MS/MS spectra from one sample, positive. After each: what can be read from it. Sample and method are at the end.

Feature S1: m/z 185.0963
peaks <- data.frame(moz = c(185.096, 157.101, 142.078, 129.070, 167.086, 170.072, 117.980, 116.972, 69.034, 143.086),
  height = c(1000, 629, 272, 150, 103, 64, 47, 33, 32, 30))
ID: The ion is C13H13O+. Estimated probability 1.00. RT = 3.9 min.
Peaks: m/z 185.096 precursor; m/z 170.072 C12H10O+•; m/z 167.086 C13H11+ loss of H2O; m/z 157.101 C12H13+ loss of CO; m/z 143.086 C11H11+ loss of C2H2O; m/z 142.078 C11H10+•; m/z 129.070 C10H9+ loss of C3H4O; m/z 69.034 C4H5O+ loss of C9H8

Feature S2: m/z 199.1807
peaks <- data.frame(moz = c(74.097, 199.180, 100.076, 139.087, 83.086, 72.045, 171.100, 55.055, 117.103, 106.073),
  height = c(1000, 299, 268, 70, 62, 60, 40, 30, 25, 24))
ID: Likely formula C11H22N2O ([M+H]+, ion C11H23N2O+). Class: Organic carbonic acids and derivatives. Estimated probability 0.95. RT = 3.9 min.
Peaks: m/z 199.180 precursor; m/z 100.076 C5H10NO+ loss of C6H13N; m/z 83.086 C6H11+ loss of C5H12N2O; m/z 74.097 C4H12N+ loss of C7H11NO; m/z 72.045 C3H6NO+ loss of C8H17N
Ranked candidates for C11H22N2O [M+H]+: 3-cyclohexyl-1,1-diethylurea, CCN(CC)C(=O)NC1CCCCC1 0.20; other 0.80

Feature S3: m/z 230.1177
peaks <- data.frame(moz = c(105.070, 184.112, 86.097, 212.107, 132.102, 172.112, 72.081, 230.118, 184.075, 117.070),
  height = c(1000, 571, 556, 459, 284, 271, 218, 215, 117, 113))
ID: Likely formula C14H15NO2 ([M+H]+, ion C14H16NO2+). Class: Organooxygen compounds. Estimated probability 0.96. RT = 4.0 min.
Peaks: m/z 230.118 precursor; m/z 212.107 C14H14NO+ loss of H2O; m/z 184.112 C13H14N+ loss of CH2O2; m/z 184.075 C12H10NO+ loss of C2H6O; m/z 172.112 C12H14N+ loss of C2H2O2; m/z 117.070 C9H9+ loss of C5H7NO2; m/z 105.070 C8H9+ loss of C6H7NO2; m/z 72.081 C4H10N+ loss of C10H6O2
Ranked candidates for C14H15NO2 [M+H]+: O=C(CO)c1cccn1CCc1ccccc1 (in silico) 0.12; Ganodine, O=Cc1ccc(CO)n1CCc1ccccc1 0.11; other 0.77

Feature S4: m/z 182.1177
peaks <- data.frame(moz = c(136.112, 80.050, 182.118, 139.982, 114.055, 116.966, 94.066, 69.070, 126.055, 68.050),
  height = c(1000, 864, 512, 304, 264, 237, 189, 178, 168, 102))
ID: Likely formula C10H15NO2 ([M+H]+, ion C10H16NO2+). Class: Carboxylic acids and derivatives. Estimated probability 0.96. RT = 4.0 min.
Peaks: m/z 182.118 precursor; m/z 136.112 C9H14N+ loss of CH2O2; m/z 126.055 C6H8NO2+ loss of C4H8; m/z 114.055 C5H8NO2+ loss of C5H8; m/z 94.066 C6H8N+ loss of C4H8O2; m/z 80.050 C5H6N+ loss of C5H10O2; m/z 69.070 C5H9+ loss of C5H7NO2; m/z 68.050 C4H6N+ loss of C6H10O2
Ranked candidates for C10H15NO2 [M+H]+: 4-methyl-2-(1h-pyrrol-1-yl)pentanoic acid, CC(C)CC(C(=O)O)n1cccc1 0.24; 3-methyl-2-pyrrol-1-ylpentanoic acid, CCC(C)C(C(=O)O)n1cccc1 0.06; other 0.70

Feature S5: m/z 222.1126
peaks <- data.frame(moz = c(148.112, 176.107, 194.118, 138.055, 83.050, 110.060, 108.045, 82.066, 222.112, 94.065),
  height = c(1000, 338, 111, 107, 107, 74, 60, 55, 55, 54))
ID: Likely formula C12H15NO3 ([M+H]+, ion C12H16NO3+). Estimated probability 0.93. RT = 4.0 min.
Peaks: m/z 222.112 precursor; m/z 194.118 C11H16NO2+ loss of CO; m/z 176.107 C11H14NO+ loss of CH2O2; m/z 148.112 C10H14N+ loss of C2H2O3; m/z 138.055 C7H8NO2+ loss of C5H8O; m/z 110.060 C6H8NO+ loss of C6H8O2; m/z 108.045 C6H6NO+ loss of C6H10O2; m/z 94.065 C6H8N+ loss of C6H8O3; m/z 83.050 C5H7O+ loss of C7H9NO2; m/z 82.066 C5H8N+ loss of C7H8O3
Ranked candidates for C12H15NO3 [M+H]+: CCC(C)C1C(=O)OCc2ccc(C=O)n21 0.21; CC(C)CC1C(=O)OCc2ccc(C=O)n21 0.12; Cc1ccc(C=O)n1C1C(=O)OC(C)C1C (in silico) 0.03; other 0.64

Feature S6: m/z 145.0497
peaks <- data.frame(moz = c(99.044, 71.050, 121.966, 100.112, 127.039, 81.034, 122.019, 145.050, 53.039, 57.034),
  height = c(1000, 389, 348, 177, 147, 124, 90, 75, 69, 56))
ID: The ion is C6H9O4+. Possibly formed in the source. Estimated probability 1.00. RT = 4.0 min.
Peaks: m/z 145.050 precursor; m/z 127.039 C6H7O3+ loss of H2O; m/z 99.044 C5H7O2+ loss of CH2O2; m/z 81.034 C5H5O+ loss of CH2O2 + H2O; m/z 71.050 C4H7O+ loss of C2H2O3; m/z 57.034 C3H5O+ loss of C3H4O3; m/z 53.039 C4H5+ loss of C2H4O4

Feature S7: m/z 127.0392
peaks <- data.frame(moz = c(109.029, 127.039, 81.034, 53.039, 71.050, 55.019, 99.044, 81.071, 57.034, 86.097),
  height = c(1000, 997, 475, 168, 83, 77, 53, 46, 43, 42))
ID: The ion is C6H7O3+. Estimated probability 1.00. RT = 4.0 min.
Peaks: m/z 127.039 precursor; m/z 109.029 C6H5O2+ loss of H2O; m/z 99.044 C5H7O2+ loss of CO; m/z 81.034 C5H5O+ loss of CH2O2; m/z 71.050 C4H7O+ loss of C2O2; m/z 57.034 C3H5O+ loss of C3H2O2; m/z 55.019 C3H3O+ loss of C3H4O2; m/z 53.039 C4H5+ loss of C2H2O3

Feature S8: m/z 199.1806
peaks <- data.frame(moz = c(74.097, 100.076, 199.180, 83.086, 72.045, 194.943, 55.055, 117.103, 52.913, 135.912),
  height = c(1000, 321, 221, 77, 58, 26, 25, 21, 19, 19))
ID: Likely formula C11H22N2O ([M+H]+, ion C11H23N2O+). Class: Organic carbonic acids and derivatives. Estimated probability 0.96. RT = 4.0 min.
Peaks: m/z 199.180 precursor; m/z 100.076 C5H10NO+ loss of C6H13N; m/z 83.086 C6H11+ loss of C5H12N2O; m/z 74.097 C4H12N+ loss of C7H11NO; m/z 72.045 C3H6NO+ loss of C8H17N
Ranked candidates for C11H22N2O [M+H]+: 3-cyclohexyl-1,1-diethylurea, CCN(CC)C(=O)NC1CCCCC1 0.20; other 0.80

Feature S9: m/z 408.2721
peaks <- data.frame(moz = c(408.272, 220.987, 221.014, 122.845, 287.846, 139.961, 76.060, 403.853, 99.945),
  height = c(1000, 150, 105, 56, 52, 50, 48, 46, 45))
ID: Unknown. RT = 4.0 min

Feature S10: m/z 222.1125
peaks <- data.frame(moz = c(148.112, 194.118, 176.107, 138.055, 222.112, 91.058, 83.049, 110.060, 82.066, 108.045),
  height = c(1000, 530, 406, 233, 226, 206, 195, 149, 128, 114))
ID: The ion is C12H16NO3+. Estimated probability 1.00. RT = 4.1 min.
Peaks: m/z 222.112 precursor; m/z 194.118 C11H16NO2+ loss of CO; m/z 176.107 C11H14NO+ loss of CH2O2; m/z 148.112 C10H14N+ loss of C2H2O3; m/z 138.055 C7H8NO2+ loss of C5H8O; m/z 110.060 C6H8NO+ loss of C6H8O2; m/z 108.045 C6H6NO+ loss of C6H10O2; m/z 83.049 C5H7O+ loss of C7H9NO2; m/z 82.066 C5H8N+ loss of C7H8O3

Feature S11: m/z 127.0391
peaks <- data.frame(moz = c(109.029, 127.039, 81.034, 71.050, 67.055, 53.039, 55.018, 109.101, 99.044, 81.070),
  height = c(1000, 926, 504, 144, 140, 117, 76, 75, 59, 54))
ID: The ion is C6H7O3+. Estimated probability 1.00. RT = 4.1 min.
Peaks: m/z 127.039 precursor; m/z 109.029 C6H5O2+ loss of H2O; m/z 99.044 C5H7O2+ loss of CO; m/z 81.034 C5H5O+ loss of CH2O2; m/z 71.050 C4H7O+ loss of C2O2; m/z 55.018 C3H3O+ loss of C3H4O2; m/z 53.039 C4H5+ loss of C2H2O3

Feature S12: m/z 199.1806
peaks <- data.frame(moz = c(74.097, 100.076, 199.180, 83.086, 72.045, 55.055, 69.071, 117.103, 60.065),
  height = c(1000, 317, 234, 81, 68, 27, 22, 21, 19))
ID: Likely formula C11H22N2O ([M+H]+, ion C11H23N2O+). Class: Organic carbonic acids and derivatives. Estimated probability 0.96. RT = 4.1 min.
Peaks: m/z 199.180 precursor; m/z 100.076 C5H10NO+ loss of C6H13N; m/z 83.086 C6H11+ loss of C5H12N2O; m/z 74.097 C4H12N+ loss of C7H11NO; m/z 72.045 C3H6NO+ loss of C8H17N
Ranked candidates for C11H22N2O [M+H]+: 3-cyclohexyl-1,1-diethylurea, CCN(CC)C(=O)NC1CCCCC1 0.20; other 0.80

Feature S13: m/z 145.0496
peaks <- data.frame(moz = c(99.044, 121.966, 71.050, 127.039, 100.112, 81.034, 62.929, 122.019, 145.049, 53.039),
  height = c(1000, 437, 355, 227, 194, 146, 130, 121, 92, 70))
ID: The ion is C6H9O4+. Possibly formed in the source. Estimated probability 1.00. RT = 4.1 min.
Peaks: m/z 145.049 precursor; m/z 127.039 C6H7O3+ loss of H2O; m/z 99.044 C5H7O2+ loss of CH2O2; m/z 81.034 C5H5O+ loss of CH2O2 + H2O; m/z 71.050 C4H7O+ loss of C2H2O3; m/z 53.039 C4H5+ loss of C2H4O4

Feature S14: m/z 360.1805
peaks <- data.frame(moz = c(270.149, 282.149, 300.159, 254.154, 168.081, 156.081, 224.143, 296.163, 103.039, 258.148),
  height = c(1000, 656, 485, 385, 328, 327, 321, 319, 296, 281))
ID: Likely formula C20H25NO5 ([M+H]+, ion C20H26NO5+). Estimated probability 0.98. RT = 4.1 min.
Peaks: m/z 300.159 C18H22NO3+ loss of C2H4O2; m/z 296.163 C16H24O5+•; m/z 282.149 C18H20NO2+ loss of C2H6O3; m/z 270.149 C17H20NO2+ loss of C3H6O3; m/z 254.154 C17H20NO+ loss of C3H6O4; m/z 224.143 C16H18N+ loss of C4H8O5; m/z 168.081 C12H10N+ loss of C8H16O5; m/z 156.081 C11H10N+; m/z 103.039 C4H7O3+

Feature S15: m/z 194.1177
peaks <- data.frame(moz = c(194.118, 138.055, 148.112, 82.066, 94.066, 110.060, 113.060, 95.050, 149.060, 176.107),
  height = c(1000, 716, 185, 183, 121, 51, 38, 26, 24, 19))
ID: The ion is C11H16NO2+. Possibly formed in the source. Estimated probability 1.00. RT = 4.1 min.
Peaks: m/z 194.118 precursor; m/z 148.112 C10H14N+ loss of CH2O2; m/z 138.055 C7H8NO2+ loss of C4H8; m/z 113.060 C6H9O2+ loss of C5H7N; m/z 110.060 C6H8NO+ loss of C5H8O; m/z 94.066 C6H8N+ loss of C5H8O2; m/z 82.066 C5H8N+ loss of C6H8O2

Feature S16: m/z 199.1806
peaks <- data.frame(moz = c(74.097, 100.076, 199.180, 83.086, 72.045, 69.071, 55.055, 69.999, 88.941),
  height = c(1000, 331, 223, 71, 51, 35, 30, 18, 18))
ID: Likely formula C11H22N2O ([M+H]+, ion C11H23N2O+). Class: Organic carbonic acids and derivatives. Estimated probability 0.96. RT = 4.2 min.
Peaks: m/z 199.180 precursor; m/z 100.076 C5H10NO+ loss of C6H13N; m/z 83.086 C6H11+ loss of C5H12N2O; m/z 74.097 C4H12N+ loss of C7H11NO; m/z 72.045 C3H6NO+ loss of C8H17N
Ranked candidates for C11H22N2O [M+H]+: 3-cyclohexyl-1,1-diethylurea, CCN(CC)C(=O)NC1CCCCC1 0.20; other 0.80

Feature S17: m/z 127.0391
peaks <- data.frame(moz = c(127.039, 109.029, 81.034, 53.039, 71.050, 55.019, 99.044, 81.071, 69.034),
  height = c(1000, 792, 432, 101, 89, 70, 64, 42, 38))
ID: The ion is C6H7O3+. Estimated probability 1.00. RT = 4.2 min.
Peaks: m/z 127.039 precursor; m/z 109.029 C6H5O2+ loss of H2O; m/z 99.044 C5H7O2+ loss of CO; m/z 81.034 C5H5O+ loss of CH2O2; m/z 71.050 C4H7O+ loss of C2O2; m/z 69.034 C4H5O+ loss of C2H2O2; m/z 55.019 C3H3O+ loss of C3H4O2; m/z 53.039 C4H5+ loss of C2H2O3

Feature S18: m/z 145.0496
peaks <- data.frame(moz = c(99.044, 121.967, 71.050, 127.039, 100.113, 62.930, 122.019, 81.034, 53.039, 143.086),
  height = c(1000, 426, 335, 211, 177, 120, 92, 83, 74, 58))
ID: The ion is C6H9O4+. Possibly formed in the source. Estimated probability 1.00. RT = 4.2 min.
Peaks: m/z 127.039 C6H7O3+ loss of H2O; m/z 99.044 C5H7O2+ loss of CH2O2; m/z 81.034 C5H5O+ loss of CH2O2 + H2O; m/z 71.050 C4H7O+ loss of C2H2O3; m/z 53.039 C4H5+ loss of C2H4O4

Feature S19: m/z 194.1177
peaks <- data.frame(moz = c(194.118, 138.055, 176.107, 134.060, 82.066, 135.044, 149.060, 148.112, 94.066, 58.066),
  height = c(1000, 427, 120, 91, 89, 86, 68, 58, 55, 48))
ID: The ion is C11H16NO2+. Possibly formed in the source. Estimated probability 1.00. RT = 4.2 min.
Peaks: m/z 194.118 precursor; m/z 176.107 C11H14NO+ loss of H2O; m/z 149.060 C9H9O2+ loss of C2H7N; m/z 148.112 C10H14N+ loss of CH2O2; m/z 138.055 C7H8NO2+ loss of C4H8; m/z 135.044 C8H7O2+ loss of C3H9N; m/z 134.060 C8H8NO+ loss of C3H8O; m/z 94.066 C6H8N+ loss of C5H8O2; m/z 82.066 C5H8N+ loss of C6H8O2; m/z 58.066 C3H8N+ loss of C8H8O2

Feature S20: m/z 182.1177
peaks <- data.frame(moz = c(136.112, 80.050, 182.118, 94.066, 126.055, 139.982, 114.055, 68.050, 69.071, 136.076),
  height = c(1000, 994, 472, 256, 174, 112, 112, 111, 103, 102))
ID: The ion is C10H16NO2+. Class: Carboxylic acids and derivatives. Estimated probability 1.00. RT = 4.3 min.
Peaks: m/z 182.118 precursor; m/z 136.112 C9H14N+ loss of CH2O2; m/z 136.076 C8H10NO+ loss of C2H6O; m/z 126.055 C6H8NO2+ loss of C4H8; m/z 114.055 C5H8NO2+ loss of C5H8; m/z 94.066 C6H8N+ loss of C4H8O2; m/z 80.050 C5H6N+ loss of C5H10O2; m/z 69.071 C5H9+ loss of C5H7NO2; m/z 68.050 C4H6N+ loss of C6H10O2

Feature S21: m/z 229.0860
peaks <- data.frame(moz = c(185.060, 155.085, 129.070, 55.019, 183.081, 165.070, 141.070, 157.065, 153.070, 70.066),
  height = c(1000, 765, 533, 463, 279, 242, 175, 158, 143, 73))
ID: The ion is C14H13O3+. Estimated probability 1.00. RT = 4.3 min.
Peaks: m/z 185.060 C12H9O2+ loss of C2H4O; m/z 183.081 C13H11O+ loss of CH2O2; m/z 165.070 C13H9+ loss of CH2O2 + H2O; m/z 157.065 C11H9O+ loss of C3H4O2; m/z 155.085 C12H11+ loss of C2H2O3; m/z 153.070 C12H9+ loss of C2H4O3; m/z 141.070 C11H9+ loss of C3H4O3; m/z 129.070 C10H9+ loss of C4H4O3; m/z 55.019 C3H3O+ loss of C11H10O2

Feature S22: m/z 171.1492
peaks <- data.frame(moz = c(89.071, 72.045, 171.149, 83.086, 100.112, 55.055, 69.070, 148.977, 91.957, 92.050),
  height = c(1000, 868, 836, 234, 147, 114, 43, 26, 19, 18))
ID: Likely formula C9H18N2O ([M+H]+, ion C9H19N2O+). Estimated probability 0.90. RT = 4.3 min.
Peaks: m/z 171.149 precursor; m/z 100.112 C6H14N+ loss of C3H5NO; m/z 89.071 C3H9N2O+ loss of C6H10; m/z 83.086 C6H11+ loss of C3H8N2O; m/z 72.045 C3H6NO+ loss of C6H13N; m/z 69.070 C5H9+ loss of C4H10N2O; m/z 55.055 C4H7+ loss of C5H12N2O
Ranked candidates for C9H18N2O [M+H]+: 3-Cyclohexyl-1,1-dimethylurea, CN(C)C(=O)NC1CCCCC1 0.28; other 0.72

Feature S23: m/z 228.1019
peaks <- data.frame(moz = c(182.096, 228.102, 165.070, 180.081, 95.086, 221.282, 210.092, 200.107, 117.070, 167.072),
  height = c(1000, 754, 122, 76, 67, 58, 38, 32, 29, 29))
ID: The ion is C14H14NO2+. Estimated probability 1.00. RT = 4.3 min.
Peaks: m/z 228.102 precursor; m/z 182.096 C13H12N+ loss of CH2O2; m/z 180.081 C13H10N+ loss of CH4O2; m/z 165.070 C13H9+ loss of CH5NO2

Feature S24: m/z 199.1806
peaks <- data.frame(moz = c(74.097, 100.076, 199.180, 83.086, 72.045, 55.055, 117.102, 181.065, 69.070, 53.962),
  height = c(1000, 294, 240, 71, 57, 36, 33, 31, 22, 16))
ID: Likely formula C11H22N2O ([M+H]+, ion C11H23N2O+). Class: Organic carbonic acids and derivatives. Estimated probability 0.96. RT = 4.3 min.
Peaks: m/z 199.180 precursor; m/z 100.076 C5H10NO+ loss of C6H13N; m/z 83.086 C6H11+ loss of C5H12N2O; m/z 74.097 C4H12N+ loss of C7H11NO; m/z 72.045 C3H6NO+ loss of C8H17N
Ranked candidates for C11H22N2O [M+H]+: 3-cyclohexyl-1,1-diethylurea, CCN(CC)C(=O)NC1CCCCC1 0.20; other 0.80

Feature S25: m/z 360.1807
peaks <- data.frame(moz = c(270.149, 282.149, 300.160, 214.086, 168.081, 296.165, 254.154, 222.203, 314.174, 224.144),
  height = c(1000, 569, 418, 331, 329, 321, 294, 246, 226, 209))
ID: Likely formula C20H25NO5 ([M+H]+, ion C20H26NO5+). Estimated probability 0.97. RT = 4.3 min.
Peaks: m/z 300.160 C18H22NO3+ loss of C2H4O2; m/z 296.165 C19H22NO2+ loss of CH2O2 + H2O; m/z 282.149 C18H20NO2+ loss of C2H6O3; m/z 270.149 C17H20NO2+ loss of C3H6O3; m/z 254.154 C17H20NO+ loss of C3H6O4; m/z 224.144 C16H18N+ loss of C4H8O5; m/z 168.081 C12H10N+ loss of C8H16O5

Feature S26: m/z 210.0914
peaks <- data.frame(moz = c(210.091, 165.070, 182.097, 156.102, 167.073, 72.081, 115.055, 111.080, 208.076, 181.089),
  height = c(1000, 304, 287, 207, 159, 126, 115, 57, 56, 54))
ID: The ion is C14H12NO+. Estimated probability 1.00. RT = 4.3 min.
Peaks: m/z 210.091 precursor; m/z 182.097 C13H12N+ loss of CO; m/z 181.089 C13H11N+•; m/z 167.073 C12H9N+•; m/z 165.070 C13H9+ loss of CH3NO; m/z 115.055 C9H7+ loss of C5H5NO

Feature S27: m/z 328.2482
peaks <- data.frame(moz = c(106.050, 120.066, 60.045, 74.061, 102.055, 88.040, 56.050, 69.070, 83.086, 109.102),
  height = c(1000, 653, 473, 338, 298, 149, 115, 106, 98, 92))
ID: Likely formula C18H33NO4 ([M+H]+, ion C18H34NO4+). Class: Carboxylic acids and derivatives. Estimated probability 0.94. RT = 4.3 min.
Peaks: m/z 120.066 C4H10NO3+; m/z 109.102 C8H13+; m/z 106.050 C3H8NO3+; m/z 102.055 C4H8NO2+; m/z 88.040 C3H6NO2+; m/z 83.086 C6H11+; m/z 74.061 C3H8NO+; m/z 69.070 C5H9+; m/z 60.045 C2H6NO+; m/z 56.050 C3H6N+

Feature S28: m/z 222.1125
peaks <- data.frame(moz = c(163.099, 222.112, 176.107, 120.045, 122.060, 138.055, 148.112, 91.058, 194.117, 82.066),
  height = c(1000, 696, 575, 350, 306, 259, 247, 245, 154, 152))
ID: The ion is C12H16NO3+. Estimated probability 1.00. RT = 4.3 min.
Peaks: m/z 222.112 precursor; m/z 176.107 C11H14NO+ loss of CH2O2; m/z 163.099 C10H13NO+•; m/z 148.112 C10H14N+ loss of C2H2O3; m/z 138.055 C7H8NO2+ loss of C5H8O; m/z 122.060 C7H8NO+ loss of C5H8O2; m/z 120.045 C7H6NO+ loss of C5H10O2; m/z 82.066 C5H8N+ loss of C7H8O3
Ranked candidates for C12H15NO3 [M+H]+: CCC(C)C1C(=O)OCc2ccc(C=O)n21 0.30; CC(C)CC1C(=O)OCc2ccc(C=O)n21 0.16; CCCCC1C(=O)OCc2ccc(C=O)n21 0.04; other 0.50

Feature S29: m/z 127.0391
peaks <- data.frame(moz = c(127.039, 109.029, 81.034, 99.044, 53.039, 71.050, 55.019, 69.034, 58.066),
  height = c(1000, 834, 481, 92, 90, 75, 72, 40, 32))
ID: The ion is C6H7O3+. Possibly formed in the source. Estimated probability 1.00. RT = 4.3 min.
Peaks: m/z 127.039 precursor; m/z 109.029 C6H5O2+ loss of H2O; m/z 99.044 C5H7O2+ loss of CO; m/z 81.034 C5H5O+ loss of CH2O2; m/z 71.050 C4H7O+ loss of C2O2; m/z 69.034 C4H5O+ loss of C2H2O2; m/z 55.019 C3H3O+ loss of C3H4O2; m/z 53.039 C4H5+ loss of C2H2O3

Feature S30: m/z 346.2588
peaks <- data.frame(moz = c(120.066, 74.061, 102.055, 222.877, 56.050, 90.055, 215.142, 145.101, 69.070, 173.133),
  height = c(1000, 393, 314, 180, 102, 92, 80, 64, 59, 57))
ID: Likely formula C18H35NO5 ([M+H]+, ion C18H36NO5+). Class: Carboxylic acids and derivatives. Estimated probability 0.96. RT = 4.3 min.
Peaks: m/z 173.133 C13H17+ loss of C5H19NO5; m/z 145.101 C11H13+; m/z 120.066 C4H10NO3+; m/z 102.055 C4H8NO2+; m/z 90.055 C3H8NO2+; m/z 74.061 C3H8NO+; m/z 69.070 C5H9+; m/z 56.050 C3H6N+

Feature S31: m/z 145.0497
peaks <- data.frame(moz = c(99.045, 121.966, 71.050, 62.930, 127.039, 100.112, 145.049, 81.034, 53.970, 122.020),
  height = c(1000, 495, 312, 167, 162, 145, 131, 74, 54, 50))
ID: The ion is C6H9O4+. Possibly formed in the source. Estimated probability 1.00. RT = 4.3 min.
Peaks: m/z 145.049 precursor; m/z 127.039 C6H7O3+ loss of H2O; m/z 99.045 C5H7O2+ loss of CH2O2; m/z 81.034 C5H5O+ loss of CH2O2 + H2O; m/z 71.050 C4H7O+ loss of C2H2O3

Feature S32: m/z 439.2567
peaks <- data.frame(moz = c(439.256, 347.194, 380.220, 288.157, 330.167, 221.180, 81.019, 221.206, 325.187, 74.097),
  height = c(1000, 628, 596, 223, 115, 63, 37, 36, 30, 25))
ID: No confident match or formula. RT = 4.3 min

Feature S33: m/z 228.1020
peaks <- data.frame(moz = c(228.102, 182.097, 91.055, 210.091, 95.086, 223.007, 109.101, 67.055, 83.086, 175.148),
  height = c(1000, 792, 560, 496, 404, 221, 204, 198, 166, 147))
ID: The ion is C14H14NO2+. Estimated probability 1.00. RT = 4.4 min.
Peaks: m/z 228.102 precursor; m/z 210.091 C14H12NO+ loss of H2O; m/z 182.097 C13H12N+ loss of CH2O2; m/z 91.055 C7H7+ loss of C7H7NO2; m/z 67.055 C5H7+ loss of C9H7NO2

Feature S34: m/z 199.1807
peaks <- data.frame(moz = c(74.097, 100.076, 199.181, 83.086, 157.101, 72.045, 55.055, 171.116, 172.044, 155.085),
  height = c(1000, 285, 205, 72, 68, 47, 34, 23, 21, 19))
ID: Likely formula C11H22N2O ([M+H]+, ion C11H23N2O+). Class: Organic carbonic acids and derivatives. Estimated probability 0.95. RT = 4.4 min.
Peaks: m/z 199.181 precursor; m/z 100.076 C5H10NO+ loss of C6H13N; m/z 83.086 C6H11+ loss of C5H12N2O; m/z 74.097 C4H12N+ loss of C7H11NO; m/z 72.045 C3H6NO+ loss of C8H17N
Ranked candidates for C11H22N2O [M+H]+: 3-cyclohexyl-1,1-diethylurea, CCN(CC)C(=O)NC1CCCCC1 0.20; other 0.80

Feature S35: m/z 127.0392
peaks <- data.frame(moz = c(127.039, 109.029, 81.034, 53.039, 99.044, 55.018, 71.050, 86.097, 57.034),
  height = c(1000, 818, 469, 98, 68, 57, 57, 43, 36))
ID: The ion is C6H7O3+. Possibly formed in the source. Estimated probability 1.00. RT = 4.4 min.
Peaks: m/z 127.039 precursor; m/z 109.029 C6H5O2+ loss of H2O; m/z 99.044 C5H7O2+ loss of CO; m/z 81.034 C5H5O+ loss of CH2O2; m/z 71.050 C4H7O+ loss of C2O2; m/z 57.034 C3H5O+ loss of C3H2O2; m/z 55.018 C3H3O+ loss of C3H4O2; m/z 53.039 C4H5+ loss of C2H2O3

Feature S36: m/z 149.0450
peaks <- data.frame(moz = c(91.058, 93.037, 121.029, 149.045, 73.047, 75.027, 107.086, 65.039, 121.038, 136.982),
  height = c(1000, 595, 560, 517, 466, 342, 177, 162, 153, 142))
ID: Not annotated. RT = 4.4 min

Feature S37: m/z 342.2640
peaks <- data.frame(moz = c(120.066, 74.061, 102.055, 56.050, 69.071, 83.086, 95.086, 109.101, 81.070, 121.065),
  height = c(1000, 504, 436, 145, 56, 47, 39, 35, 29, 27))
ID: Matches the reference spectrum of FA 15:1 amide of threonine: C19H35NO4, ion [M+H]+. RT = 4.4 min.
Peaks: m/z 120.066 C4H10NO3+; m/z 109.101 C8H13+; m/z 102.055 C4H8NO2+; m/z 95.086 C7H11+; m/z 83.086 C6H11+; m/z 81.070 C6H9+; m/z 74.061 C3H8NO+; m/z 69.071 C5H9+; m/z 56.050 C3H6N+

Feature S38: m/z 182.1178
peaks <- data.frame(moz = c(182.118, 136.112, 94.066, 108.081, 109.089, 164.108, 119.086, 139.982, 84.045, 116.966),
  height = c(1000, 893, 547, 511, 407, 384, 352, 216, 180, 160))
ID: Likely formula C10H15NO2 ([M+H]+, ion C10H16NO2+). Estimated probability 0.81. RT = 4.4 min.
Peaks: m/z 182.118 precursor; m/z 164.108 C10H14NO+ loss of H2O; m/z 136.112 C9H14N+ loss of CH2O2; m/z 119.086 C9H11+ loss of CH5NO2; m/z 108.081 C7H10N+ loss of C3H6O2; m/z 94.066 C6H8N+ loss of C4H8O2; m/z 84.045 C4H6NO+ loss of C6H10O

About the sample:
The study covers: Botrytis cinerea, Bacillus subtilis
MS platform: Q Exactive HF
Preparation in this study: Cell pellets extracted with 80% methanol; supernatants extracted with ethyl acetate; dried. UHPLC C18 (Kinetex 50x1 mm), 5 min water/acetonitrile formic acid gradient, Q Exactive HF, positive HESI, DDA.
Method: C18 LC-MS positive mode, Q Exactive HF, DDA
Title: Botrytis-Bacillus - Interaction
Repository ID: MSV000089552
